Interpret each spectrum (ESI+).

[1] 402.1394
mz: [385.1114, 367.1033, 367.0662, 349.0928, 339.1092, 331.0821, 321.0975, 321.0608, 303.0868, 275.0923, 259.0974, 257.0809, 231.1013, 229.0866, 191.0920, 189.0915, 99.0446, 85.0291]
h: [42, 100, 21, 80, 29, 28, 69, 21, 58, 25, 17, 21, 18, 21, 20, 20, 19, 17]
ion: [null, "C17H19O9+ loss of H2O + NH3", null, "C17H17O8+ loss of 2 H2O + NH3", "C16H19O8+ loss of CH5NO2", "C17H15O7+ loss of H9NO3", "C16H17O7+ loss of CH7NO3", "C15H13O8+ loss of C2H11NO2", "C16H15O6+ loss of CH9NO4", "C15H15O5+", "C15H15O4+", "C15H13O4+", "C14H15O3+", "C14H13O3+", "C8H15O5+", "C12H13O2+", "C5H7O2+", "C4H5O2+"]
-> Composition C17H24NO10+; not identified further. Retention 69 s.

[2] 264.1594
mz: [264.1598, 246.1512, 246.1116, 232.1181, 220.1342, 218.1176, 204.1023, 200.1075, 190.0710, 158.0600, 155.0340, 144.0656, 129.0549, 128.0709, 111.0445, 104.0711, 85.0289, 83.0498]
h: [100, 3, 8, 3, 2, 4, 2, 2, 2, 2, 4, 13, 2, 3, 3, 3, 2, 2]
ion: ["C15H22NO3+ (precursor)", null, null, null, "C13H18NO2+ loss of C2H4O", "C13H16NO2+ loss of C2H6O", "C12H14NO2+ loss of C3H8O", "C13H14NO+ loss of C2H8O2", null, null, null, "C6H10NO3+", "C6H9O3+", "C6H10NO2+", "C6H7O2+", "C4H10NO2+", "C4H5O2+", "C5H7O+"]
-> Composition C15H22NO3+; not identified further. Retention 69 s.

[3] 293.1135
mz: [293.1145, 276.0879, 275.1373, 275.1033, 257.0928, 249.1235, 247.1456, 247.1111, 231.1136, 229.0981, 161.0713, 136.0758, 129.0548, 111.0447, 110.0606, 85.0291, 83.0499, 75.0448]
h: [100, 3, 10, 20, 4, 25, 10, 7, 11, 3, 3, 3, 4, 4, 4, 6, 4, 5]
ion: ["C14H17N2O5+ (precursor)", "C14H14NO5+ loss of NH3", null, "C14H15N2O4+ loss of H2O", "C14H13N2O3+ loss of 2 H2O", "C13H17N2O3+ loss of CO2", null, null, "C13H15N2O2+ loss of CH2O3", "C13H13N2O2+ loss of CH2O2 + H2O", "C9H9N2O+", "C8H10NO+", "C6H9O3+", "C6H7O2+", "C6H8NO+", "C4H5O2+", "C5H7O+", "C3H7O2+"]
-> Composition C14H17N2O5+; not identified further. Retention 71 s.

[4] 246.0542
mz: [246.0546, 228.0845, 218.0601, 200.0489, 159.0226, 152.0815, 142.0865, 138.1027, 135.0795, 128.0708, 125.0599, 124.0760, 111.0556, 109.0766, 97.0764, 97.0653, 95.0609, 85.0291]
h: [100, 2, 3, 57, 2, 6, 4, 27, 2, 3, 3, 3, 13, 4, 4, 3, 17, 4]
ion: ["C8H12N3O4S+ (precursor)", null, "C7H12N3O3S+ loss of CO", "C7H10N3O2S+ loss of CH2O2", "C5H7N2O2S+ loss of C3H5NO2", "C7H10N3O+ loss of CH2O3S", "C7H12NO2+", "C7H12N3+", null, "C6H10NO2+", "C7H9O2+", "C7H10NO+", "C5H7N2O+", "C6H9N2+", "C5H9N2+", null, "C5H7N2+", "C4H5O2+"]
-> Ion formula probably C8H12N3O4S+. Retention 76 s.

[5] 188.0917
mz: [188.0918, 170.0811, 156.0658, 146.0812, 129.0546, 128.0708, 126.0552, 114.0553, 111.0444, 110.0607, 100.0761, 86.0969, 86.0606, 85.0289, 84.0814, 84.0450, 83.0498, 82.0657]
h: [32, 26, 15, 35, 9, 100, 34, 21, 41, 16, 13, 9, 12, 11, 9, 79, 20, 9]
ion: ["C8H14NO4+ (precursor)", "C8H12NO3+ loss of H2O", "C7H10NO3+ loss of CH4O", "C6H12NO3+ loss of C2H2O", "C6H9O3+ loss of C2H5NO", "C6H10NO2+ loss of C2H4O2", "C6H8NO2+ loss of C2H6O2", "C5H8NO2+ loss of C3H6O2", "C6H7O2+ loss of C2H7NO2", "C6H8NO+ loss of C2H6O3", "C5H10NO+ loss of C3H4O3", "C5H12N+", "C4H8NO+", "C4H5O2+", "C5H10N+", "C4H6NO+", "C5H7O+", "C5H8N+"]
-> Composition C8H14NO4+; not identified further. Retention 78 s.

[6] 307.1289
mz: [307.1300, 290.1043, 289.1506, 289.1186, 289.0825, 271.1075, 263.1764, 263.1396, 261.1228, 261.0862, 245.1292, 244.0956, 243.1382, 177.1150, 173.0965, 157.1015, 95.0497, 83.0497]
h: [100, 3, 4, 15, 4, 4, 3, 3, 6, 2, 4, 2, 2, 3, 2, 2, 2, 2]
ion: ["C15H19N2O5+ (precursor)", null, null, "C15H17N2O4+ loss of H2O", null, null, null, "C14H19N2O3+ loss of CO2", null, null, "C14H17N2O2+ loss of CH2O3", null, null, "C11H15NO+•", "C12H13O+", "C12H13+", "C6H7O+", "C5H7O+"]
-> Composition C15H19N2O5+; not identified further. Retention 78 s.

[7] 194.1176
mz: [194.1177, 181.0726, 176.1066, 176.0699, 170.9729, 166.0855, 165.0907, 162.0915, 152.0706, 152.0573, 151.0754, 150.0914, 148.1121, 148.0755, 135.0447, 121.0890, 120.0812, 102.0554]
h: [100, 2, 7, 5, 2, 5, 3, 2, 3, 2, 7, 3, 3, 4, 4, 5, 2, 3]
ion: ["C11H16NO2+ (precursor)", null, "C11H14NO+ loss of H2O", null, null, null, "C10H13O2+ loss of CH3N", "C10H12NO+ loss of CH4O", "C8H10NO2+ loss of C3H6", null, "C9H11O2+ loss of C2H5N", "C9H12NO+ loss of C2H4O", "C10H14N+ loss of CH2O2", "C9H10NO+ loss of C2H6O", "C8H7O2+ loss of C3H9N", null, "C8H10N+ loss of C3H6O2", "C4H8NO2+ loss of C7H8"]
-> Composition C11H16NO2+; not identified further. Retention 79 s.

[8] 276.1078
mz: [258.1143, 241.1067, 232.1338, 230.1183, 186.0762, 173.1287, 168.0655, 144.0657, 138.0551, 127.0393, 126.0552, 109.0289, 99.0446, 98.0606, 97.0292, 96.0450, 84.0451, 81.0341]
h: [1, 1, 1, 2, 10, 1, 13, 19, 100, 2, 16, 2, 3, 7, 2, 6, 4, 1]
ion: [null, null, null, null, "C8H12NO4+ loss of C3H6O3", null, "C8H10NO3+", "C6H10NO3+", "C7H8NO2+", null, "C6H8NO2+", null, null, "C5H8NO+", null, "C5H6NO+", null, null]
-> Composition C11H18NO7+; not identified further. Class: Organooxygen compounds. Retention 85 s.

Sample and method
Source given for the study: environmental samples
Mass spectrometer: Q Exactive
Preparation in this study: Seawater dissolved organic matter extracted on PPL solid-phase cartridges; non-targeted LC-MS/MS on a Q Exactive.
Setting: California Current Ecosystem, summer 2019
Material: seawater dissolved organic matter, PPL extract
Extract: PPL solid-phase extraction
Study: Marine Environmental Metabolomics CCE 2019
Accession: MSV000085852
